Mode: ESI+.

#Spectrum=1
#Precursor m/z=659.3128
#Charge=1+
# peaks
613.307 -> 100 C27H40F3N8O5+
614.310 -> 23
612.294 -> 16 C27H40F2N7O7+
595.297 -> 7 C27H38F3N8O4+
659.313 -> 6 C28H42F3N8O7+ (precursor)
623.292 -> 5 C28H38F3N8O5+
641.302 -> 4 C28H40F3N8O6+
ID: Best formula C28H41F3N8O7 as [M+H]+; not identified further. Retention 398 s.

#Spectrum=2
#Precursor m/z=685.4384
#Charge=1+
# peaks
255.207 -> 100 C14H27N2O2+
257.222 -> 63 C14H29N2O2+
375.192 -> 50 C20H27N2O5+
649.417 -> 48 C34H57N4O8+
365.207 -> 45 C19H29N2O5+
513.328 -> 36 C25H45N4O7+
511.313 -> 30 C25H43N4O7+
493.302 -> 29
650.420 -> 17
531.339 -> 14 C25H47N4O8+
238.180 -> 9 C14H24NO2+
483.317 -> 9
256.210 -> 8
512.315 -> 7
203.081 -> 7 C11H11N2O2+
102.091 -> 6 C5H12NO+
119.118 -> 6 C5H15N2O+
366.211 -> 6
258.226 -> 6
494.304 -> 6
631.407 -> 5 C34H55N4O7+
376.194 -> 5
475.291 -> 5 C24H43O9+
514.330 -> 5
532.341 -> 5
393.202 -> 5 C20H29N2O6+
229.118 -> 4 C10H17N2O4+
649.364 -> 4
211.107 -> 4
367.224 -> 4
349.212 -> 4
639.329 -> 4
109.065 -> 4
347.230 -> 3
430.268 -> 3
123.080 -> 3
ID: C34H61N4O10+; most likely C34H60N4O10 as [M+H]+. No structure assigned. Estimated probability 0.98. Retention 399 s.

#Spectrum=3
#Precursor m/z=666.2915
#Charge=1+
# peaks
510.286 -> 100
648.281 -> 58 C36H41F2N3O4P+
620.286 -> 39 C35H41F2N3O3P+
666.292 -> 38 C36H43F2N3O5P+ (precursor)
552.296 -> 30
594.307 -> 25
511.289 -> 21
630.271 -> 17 C36H39F2N3O3P+
604.291 -> 16
352.108 -> 15 C22H14N3O2+
380.139 -> 15
649.284 -> 15
409.195 -> 10
621.289 -> 9
435.210 -> 8
366.124 -> 6
595.310 -> 6
553.299 -> 6
588.260 -> 5
605.295 -> 5
631.275 -> 5
536.265 -> 5
423.210 -> 5
586.281 -> 5
424.092 -> 4 C23H17F2NO3P+
398.150 -> 4
452.124 -> 4
622.303 -> 4
437.226 -> 3
370.119 -> 3
436.214 -> 3
602.275 -> 3
576.297 -> 3
381.143 -> 2
353.112 -> 2
421.194 -> 2
ID: Level 4: C36H42F2N3O5P | [M+H]+. Retention 401 s.

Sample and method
Organism or sample type: Pedobacter sp. CF074
Instrument: Q Exactive
Study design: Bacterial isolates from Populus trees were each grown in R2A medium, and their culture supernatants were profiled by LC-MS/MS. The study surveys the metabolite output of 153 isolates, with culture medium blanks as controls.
Sample: method: C18 reverse phase, positive mode, Q Exactive; strain: Pedobacter sp. CF074; material: culture supernatant; medium: R2A; extract: methanol-water (1:1)
Title: Populus trees 153 microbial isolates
